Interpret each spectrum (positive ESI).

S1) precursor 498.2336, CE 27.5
69.0343	3
85.0290	3
95.0860	3
122.0965	3
150.0914	4
151.0756	5	C9H11O2+
168.1018	4	C9H14NO2+
182.1176	18	C10H16NO2+
262.1443	4	C15H20NO3+
272.1639	3
300.1598	4
318.1699	30	C18H24NO4+ loss of C6H12O6
336.1805	100	C18H26NO5+ loss of C6H10O5
498.2330	6	C24H36NO10+ (precursor)
What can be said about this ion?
C24H36NO10+; most likely C24H35NO10 as [M+H]+. No structure assigned. (p = 0.96).

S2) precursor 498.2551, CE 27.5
59.0500	27	C3H7O+
69.0343	24	C4H5O+
69.0707	37	C5H9+
85.0291	65	C4H5O2+
87.0083	35	C3H3O3+
97.0290	33	C5H5O2+
105.0187	49	C3H5O4+
109.1016	39	C8H13+
111.1172	26	C8H15+
127.0392	54	C6H7O3+
127.1120	100	C8H15O+
129.1276	63	C8H17O+
145.0498	26	C6H9O4+
233.1748	26	C12H25O4+
Annotation?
C21H40NO12+; most likely C21H36O12 as [M+NH4]+. No structure assigned. (p = 0.96).

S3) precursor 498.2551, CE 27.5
59.0501	25	C3H7O+
69.0343	25	C4H5O+
69.0708	32	C5H9+
85.0291	57	C4H5O2+
87.0084	31	C3H3O3+
97.0289	31	C5H5O2+
97.1017	25	C7H13+
105.0187	38	C3H5O4+
109.0288	21	C6H5O2+
109.1016	36	C8H13+
127.0392	42	C6H7O3+
127.1120	100	C8H15O+
129.1277	56	C8H17O+
233.1745	27	C12H25O4+
Best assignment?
C21H40NO12+; most likely C21H36O12 as [M+NH4]+. No structure assigned. (p = 0.95).

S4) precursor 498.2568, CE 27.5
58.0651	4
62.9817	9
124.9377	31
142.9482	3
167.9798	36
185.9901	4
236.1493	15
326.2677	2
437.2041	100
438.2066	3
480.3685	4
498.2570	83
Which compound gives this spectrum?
No confident match or formula.

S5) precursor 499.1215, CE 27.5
71.0135	2	C3H3O2+
79.0549	1
85.0291	3	C4H5O2+
95.0497	2	C6H7O+
105.0340	31	C7H5O+
113.0238	2	C5H5O3+
123.0444	2	C7H7O2+
141.0184	2	C6H5O4+
179.0701	4	C10H11O3+
323.0890	6	C17H16NaO5+ loss of C6H8O6
349.0898	3	C15H18NaO8+ loss of C8H6O3
355.1026	2	C16H19O9+ loss of C7H5NaO2
377.0844	39	C16H18NaO9+ loss of C7H6O2
499.1211	100	C23H24NaO11+ (precursor)
Best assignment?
C23H24NaO11+; most likely C23H24O11 as [M+Na]+. No structure assigned. (p = 0.95).
Candidates for C23H24O11 [M+Na]+, with the chance of each: O=C(OCC(COC1OC(C(=O)O)C(O)C(O)C1O)OC(=O)c1ccccc1)c1ccccc1 (in silico) 9%; O=C(OCC(COC(=O)c1ccccc1)OC1OC(C(=O)O)C(O)C(O)C1O)c1ccccc1 (in silico) 7%; none of these 84%

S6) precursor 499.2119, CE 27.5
65.0394	5	C5H5+
79.0549	7	C6H7+
91.0548	62	C7H7+
93.0704	13	C7H9+
103.0547	6	C8H7+
105.0703	45	C8H9+
109.0652	12	C7H9O+
119.0606	9
121.0650	100	C8H9O+
135.0805	71	C9H11O+
273.0753	7	C15H13O5+
391.1534	4
481.2007	7	C31H29O5+ loss of H2O
499.2119	5	C31H31O6+ (precursor)
Which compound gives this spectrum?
Precursor ion composition C31H31O6+; no structure assigned.

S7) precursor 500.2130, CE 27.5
69.0343	32	C4H5O+
81.0342	21	C5H5O+
85.0291	100	C4H5O2+
87.0447	28	C4H7O2+
97.0289	45	C5H5O2+
109.0288	17	C6H5O2+
115.0393	91	C5H7O3+
127.0392	54	C6H7O3+
133.0285	24	C8H5O2+
133.0497	30	C5H9O4+
145.0496	63	C6H9O4+
189.0910	54	C12H13O2+
259.0810	15	C11H15O7+
277.0916	13	C11H17O8+
What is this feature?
C23H34NO11+; most likely C23H30O11 as [M+NH4]+. No structure assigned. (p = 1.00).

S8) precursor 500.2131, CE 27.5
69.0343	35	C4H5O+
81.0341	23	C5H5O+
85.0290	100	C4H5O2+
87.0447	25	C4H7O2+
97.0289	49	C5H5O2+
109.0287	15	C6H5O2+
115.0393	93	C5H7O3+
127.0391	56	C6H7O3+
133.0285	24	C8H5O2+
133.0496	31	C5H9O4+
145.0496	69	C6H9O4+
151.0389	14	C8H7O3+
189.0910	56	C12H13O2+
275.1877	36	C17H25NO2+•
Which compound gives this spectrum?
Composition C23H34NO11+; not identified further. (p = 1.00).

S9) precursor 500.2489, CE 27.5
69.0343	7	C4H5O+
85.0290	9	C4H5O2+
97.0290	4
122.0967	4
123.1045	3
134.0963	4	C9H12N+
220.1337	3
246.1488	21	C15H20NO2+
264.1595	7	C15H22NO3+
320.1856	100	C18H26NO4+ loss of C6H12O6
321.1879	3
338.1960	97	C18H28NO5+ loss of C6H10O5
339.1980	3
500.2505	12	C24H38NO10+ (precursor)
Annotation?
C24H38NO10+; most likely C24H37NO10 as [M+H]+. No structure assigned. (p = 0.93).

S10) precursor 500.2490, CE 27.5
136.1121	3
218.1537	2
222.1488	5	C13H20NO2+
264.1596	7	C15H22NO3+
292.1906	11	C17H26NO3+
320.1859	9	C18H26NO4+ loss of C6H12O6
338.1961	100	C18H28NO5+ loss of C6H10O5
339.2000	3
500.2494	15	C24H38NO10+ (precursor)
Identity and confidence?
C24H38NO10+; most likely C24H37NO10 as [M+H]+. No structure assigned. (p = 0.93).

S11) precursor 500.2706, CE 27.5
69.0343	10	C4H5O+
71.0500	14	C4H7O+
73.0292	14	C3H5O2+
81.0706	20	C6H9+
85.0291	21	C4H5O2+
93.0705	13	C7H9+
97.0290	16	C5H5O2+
107.0861	11	C8H11+
127.0394	10	C6H7O3+
133.0498	12	C5H9O4+
135.1169	21	C10H15+
145.0499	12	C6H9O4+
153.1275	100	C10H17O+
259.0817	9	C11H15O7+
Which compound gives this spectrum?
C21H42NO12+; most likely C21H38O12 as [M+NH4]+. No structure assigned. (p = 0.98).

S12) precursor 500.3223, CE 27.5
67.0551	49	C5H7+
79.0549	45	C6H7+
81.0342	52	C5H5O+
81.0706	32	C6H9+
91.0548	35	C7H7+
93.0705	47	C7H9+
107.0860	30	C8H11+
135.1169	48	C10H15+
193.1225	31	C12H17O2+
211.1329	60	C12H19O3+
255.1591	100	C14H23O4+
285.1695	36	C15H25O5+
447.2750	26	C26H39O6+ loss of 2 H2O + NH3
465.2846	68	C26H41O7+ loss of H2O + NH3
What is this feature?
C26H46NO8+; most likely C26H42O8 as [M+NH4]+. No structure assigned. (p = 0.99).

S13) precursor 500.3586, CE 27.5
71.0863	5	C5H11+
81.0705	3
86.0606	3
98.0970	3
99.0807	2
116.1073	16	C6H14NO+
154.1585	2
166.1592	2
196.1699	6	C12H22NO+
214.1801	100	C12H24NO2+
215.1843	2
402.2852	3
482.3480	2
500.3589	6	C27H50NO7+ (precursor)
Identity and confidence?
Ion formula probably C27H50NO7+. (p = 0.84).

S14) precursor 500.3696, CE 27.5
74.0608	4	C3H8NO+
86.0970	100	C5H12N+
102.0554	2
120.0657	6	C4H10NO3+
130.0499	2
215.1390	7	C10H19N2O3+
233.1493	6	C10H21N2O4+
482.3587	7	C26H48N3O5+ loss of H2O
What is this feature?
C26H50N3O6+; most likely C26H49N3O6 as [M+H]+. No structure assigned. (p = 0.99).
Candidates for C26H49N3O6 [M+H]+, with the chance of each: CCCCCCCCCCCCCC(=O)NCC(=O)NC(CC(C)C)C(=O)NC(C(=O)O)C(C)O (in silico) 13%; none of these 87%

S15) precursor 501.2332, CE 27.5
69.0343	38	C4H5O+
81.0706	50	C6H9+
85.0291	71	C4H5O2+
91.0548	45	C7H7+
95.0861	92	C7H11+
105.0702	41	C8H9+
115.0394	80	C5H7O3+
119.0857	33	C9H11+
121.1016	33	C9H13+
123.0806	35	C8H11O+
127.0393	36	C6H7O3+
145.0496	37	C6H9O4+
149.0961	39	C10H13O+
207.1380	100	C13H19O2+
What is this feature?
Composition C24H37O11+; not identified further. (p = 1.00).

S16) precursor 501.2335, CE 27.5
67.0551	16	C5H7+
69.0343	13	C4H5O+
85.0291	37	C4H5O2+
95.0861	63	C7H11+
97.0291	13	C5H5O2+
115.0393	44	C5H7O3+
119.0858	15	C9H11+
123.0807	18	C8H11O+
127.0392	18	C6H7O3+
133.0496	15	C5H9O4+
145.0496	20	C6H9O4+
149.0962	67	C10H13O+
189.1275	25	C13H17O+
207.1381	100	C13H19O2+
Which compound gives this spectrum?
Composition C24H37O11+; not identified further. (p = 1.00).

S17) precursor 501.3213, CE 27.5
55.0551	6	C4H7+
57.0708	6	C4H9+
67.0550	8	C5H7+
69.0707	9	C5H9+
81.0705	10	C6H9+
83.0862	6	C6H11+
91.0548	7	C7H7+
95.0860	11	C7H11+
97.1017	5	C7H13+
119.0494	18	C8H7O+
147.0440	100	C9H7O2+
371.3154	9
409.3316	5
427.3415	7
What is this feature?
Composition C30H45O6+; not identified further. (p = 0.98).

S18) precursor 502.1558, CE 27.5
85.0290	19	C4H5O2+
121.0286	11	C7H5O2+
157.0650	11	C11H9O+
159.0805	24	C11H11O+
185.0598	63	C12H9O2+
203.0703	20	C12H11O3+
213.0547	13	C13H9O3+
215.0702	5	C13H11O3+
231.0652	23	C13H11O4+
241.0495	11	C14H9O4+
259.0601	27	C14H11O5+
287.0546	7
305.0655	100	C15H13O7+ loss of C6H15NO6
323.0755	12	C15H15O8+ loss of C6H13NO5
Which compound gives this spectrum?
Composition C21H28NO13+; not identified further. (p = 0.90).

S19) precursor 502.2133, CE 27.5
61.0292	8	C2H5O2+
69.0343	33	C4H5O+
81.0342	17	C5H5O+
85.0291	100	C4H5O2+
87.0446	24	C4H7O2+
97.0289	34	C5H5O2+
109.0288	17	C6H5O2+
115.0393	94	C5H7O3+
127.0391	56	C6H7O3+
133.0496	45	C5H9O4+
145.0496	59	C6H9O4+
163.0599	13	C6H11O5+
259.0816	14	C11H15O7+
277.0918	52	C11H17O8+
What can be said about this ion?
C19H36NO14+; most likely C19H32O14 as [M+NH4]+. No structure assigned. Likely class: Saccharolipids. (p = 0.96).

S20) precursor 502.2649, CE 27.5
69.0343	30	C4H5O+
71.0499	31	C4H7O+
85.0291	81	C4H5O2+
87.0083	46	C3H3O3+
97.0290	27	C5H5O2+
105.0187	77	C3H5O4+
109.0288	23	C6H5O2+
119.0858	33	C9H11+
127.0391	54	C6H7O3+
127.1120	54	C8H15O+
145.0496	27	C6H9O4+
145.1013	77	C11H13+
201.1637	45	C15H21+
219.1745	100	C15H23O+
Identity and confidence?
C24H40NO10+; most likely C24H36O10 as [M+NH4]+. No structure assigned. Likely class: Prenol lipids. (p = 0.94).

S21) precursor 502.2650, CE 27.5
69.0343	27	C4H5O+
85.0290	61	C4H5O2+
87.0083	22	C3H3O3+
97.0290	31	C5H5O2+
105.0187	31	C3H5O4+
105.0702	30	C8H9+
109.0287	23	C6H5O2+
117.0699	26	C9H9+
127.0391	50	C6H7O3+
145.0495	30	C6H9O4+
145.1012	71	C11H13+
159.1169	57	C12H15+
201.1637	100	C15H21+
219.1745	41	C15H23O+
Identity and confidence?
C24H40NO10+; most likely C24H36O10 as [M+NH4]+. No structure assigned. Likely class: Prenol lipids. (p = 0.97).

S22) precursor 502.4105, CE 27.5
57.0344	17	C3H5O+
57.0708	36	C4H9+
67.0551	90	C5H7+
69.0707	9	C5H9+
71.0864	26	C5H11+
81.0706	21	C6H9+
83.0863	17	C6H11+
85.1018	18	C6H13+
95.0861	20	C7H11+
109.1016	100	C8H13+
173.1172	22	C9H17O3+
229.1436	62	C12H21O4+
313.2737	51	C19H37O3+ loss of C9H19NO3
467.3736	27	C28H51O5+ loss of H2O + NH3
Best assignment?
Ion formula probably C28H56NO6+.

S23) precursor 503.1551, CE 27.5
69.0343	7	C4H5O+
81.0341	6	C5H5O+
85.0291	13	C4H5O2+
87.0084	5	C3H3O3+
97.0290	4	C5H5O2+
109.0287	5	C6H5O2+
127.0391	9	C6H7O3+
224.0833	13	C15H12O2+•
240.0781	20	C15H12O3+•
255.1015	100	C16H15O3+
279.1015	8	C18H15O3+
297.1126	9	C18H17O4+
311.1283	5	C19H19O4+ loss of C6H8O7
321.1120	4
Best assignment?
Composition C25H27O11+; not identified further. (p = 0.99).

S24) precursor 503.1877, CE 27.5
69.0343	21	C4H5O+
71.0500	5	C4H7O+
81.0342	23	C5H5O+
85.0291	25	C4H5O2+
97.0290	9	C5H5O2+
99.0445	7	C5H7O2+
115.0394	7	C5H7O3+
127.0393	8	C6H7O3+
145.0496	8	C6H9O4+
161.0711	7	C9H9N2O+
191.0816	6	C10H11N2O2+
207.0765	100	C10H11N2O3+
323.1235	34	C15H19N2O6+ loss of C6H12O6
341.1343	97	C15H21N2O7+ loss of C6H10O5
Best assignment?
C21H31N2O12+; most likely C21H30N2O12 as [M+H]+. No structure assigned. (p = 0.91).

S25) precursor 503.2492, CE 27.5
69.0343	25	C4H5O+
85.0291	63	C4H5O2+
87.0447	29	C4H7O2+
95.0497	33	C6H7O+
109.0652	29	C7H9O+
115.0393	100	C5H7O3+
127.0391	28	C6H7O3+
133.0496	25	C5H9O4+
133.1012	35	C10H13+
145.0496	23	C6H9O4+
147.1168	24	C11H15+
191.1431	22	C13H19O+
209.1537	56	C13H21O2+
227.1641	50	C13H23O3+
Annotation?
Composition C24H39O11+; not identified further. (p = 1.00).

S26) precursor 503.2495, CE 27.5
69.0343	14	C4H5O+
85.0290	15	C4H5O2+
95.0861	8	C7H11+
107.0860	15	C8H11+
115.0393	12	C5H7O3+
121.1013	15	C9H13+
125.0963	29	C8H13O+
127.0391	10	C6H7O3+
135.0805	8	C9H11O+
149.0961	62	C10H13O+
151.1116	12	C10H15O+
153.0911	9	C9H13O2+
191.1431	29	C13H19O+
209.1536	100	C13H21O2+
Best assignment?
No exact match. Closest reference: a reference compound, CC1CCC2(O1)C(C)(C)CC(OC1OC(COC3OCC(O)(CO)C3O)C(O)C(O)C1O)CC2(C)O ([M+H-H2O]+ 505.2643), shifted by -2.0157 (-H2). That gives C24H39O11+. The link is tentative.

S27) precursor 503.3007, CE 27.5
95.0861	18	C7H11+
105.0704	16	C8H9+
107.0132	40
113.0237	24	C5H5O3+
119.0859	20	C9H11+
131.0341	19	C5H7O4+
133.1013	30	C10H13+
135.0078	14
147.1170	18	C11H15+
153.0184	40	C7H5O4+
167.0341	24	C8H7O4+
181.0132	29	C8H5O5+
227.0550	51	C10H11O6+
485.2897	100	C29H41O6+ loss of H2O
What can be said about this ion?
Composition C29H43O7+; not identified further. (p = 0.98).

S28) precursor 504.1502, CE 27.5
65.0386	2
81.0341	4
97.0288	2
109.0287	3
111.0445	4
125.0598	3
146.0600	38	C9H8NO+
151.0390	100	C8H7O3+
169.0495	11	C8H9O4+
192.0654	15	C10H10NO3+
282.0761	2
295.0812	6	C14H15O7+
313.0912	4
Best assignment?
Ion formula probably C24H26NO11+. (p = 0.81).

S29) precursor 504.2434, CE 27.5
69.0343	13	C4H5O+
69.0707	11	C5H9+
70.0659	27
85.0290	28	C4H5O2+
97.0290	12	C5H5O2+
115.0393	8	C5H7O3+
133.0499	7	C5H9O4+
133.0648	12	C9H9O+
137.0599	15	C8H9O2+
175.1118	100	C12H15O+
229.1227	8	C15H17O2+
251.0910	11	C13H15O5+
271.1326	11	C17H19O3+
289.1435	9
Identity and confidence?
Composition C23H38NO11+; not identified further. (p = 0.99).

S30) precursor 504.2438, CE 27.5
69.0343	5	C4H5O+
70.0660	3
85.0291	4	C4H5O2+
87.0447	4
91.0548	5	C7H7+
97.0289	5	C5H5O2+
115.0394	6	C5H7O3+
119.0495	4	C8H7O+
121.0650	2
133.0496	6	C5H9O4+
133.0649	16	C9H9O+
157.1013	12	C12H13+
175.1119	100	C12H15O+
504.2421	6	C23H38NO11+ (precursor)
Which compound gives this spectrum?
C23H38NO11+; most likely C23H34O11 as [M+NH4]+. No structure assigned. (p = 0.99).

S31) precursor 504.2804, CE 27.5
67.0550	37	C5H7+
81.0705	50	C6H9+
85.0291	28	C4H5O2+
93.0704	77	C7H9+
95.0861	63	C7H11+
105.0703	56	C8H9+
107.0859	55	C8H11+
109.1015	100	C8H13+
119.0858	58	C9H11+
121.1014	31	C9H13+
133.1012	29	C10H13+
135.1169	46	C10H15+
147.1167	59	C11H15+
203.1794	83	C15H23+
Annotation?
C24H42NO10+; most likely C24H38O10 as [M+NH4]+. No structure assigned. Likely class: Prenol lipids. (p = 0.98).

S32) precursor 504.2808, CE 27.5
81.0706	42	C6H9+
85.0291	29	C4H5O2+
91.0547	22	C7H7+
93.0705	47	C7H9+
95.0861	33	C7H11+
105.0704	38	C8H9+
107.0860	34	C8H11+
109.1017	37	C8H13+
119.0859	38	C9H11+
121.1015	21	C9H13+
127.0392	27	C6H7O3+
135.1169	26	C10H15+
147.1169	68	C11H15+
203.1796	100	C15H23+
What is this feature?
C24H42NO10+; most likely C24H38O10 as [M+NH4]+. No structure assigned. Likely class: Prenol lipids. (p = 0.98).

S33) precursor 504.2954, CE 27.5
70.0659	9	C4H8N+
136.1122	7	C9H14N+
137.0597	10	C8H9O2+
162.1278	4	C11H16N+
164.1436	4	C11H18N+
175.1119	14	C12H15O+
221.1538	4	C14H21O2+
276.1942	3
278.2129	3
302.2118	4	C19H28NO2+
398.2323	16	C24H32NO4+ loss of C4H10O3
472.2692	12	C27H38NO6+ loss of CH4O
486.2859	23	C28H40NO6+ loss of H2O
504.2960	100	C28H42NO7+ (precursor)
Annotation?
Composition C28H42NO7+; not identified further. (p = 0.97).

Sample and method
Species named by the depositors: Stemona japonica
MS platform: Q Exactive
Title: Reference metabolome of Stemona japonica, several tissues, redundant spectra removed
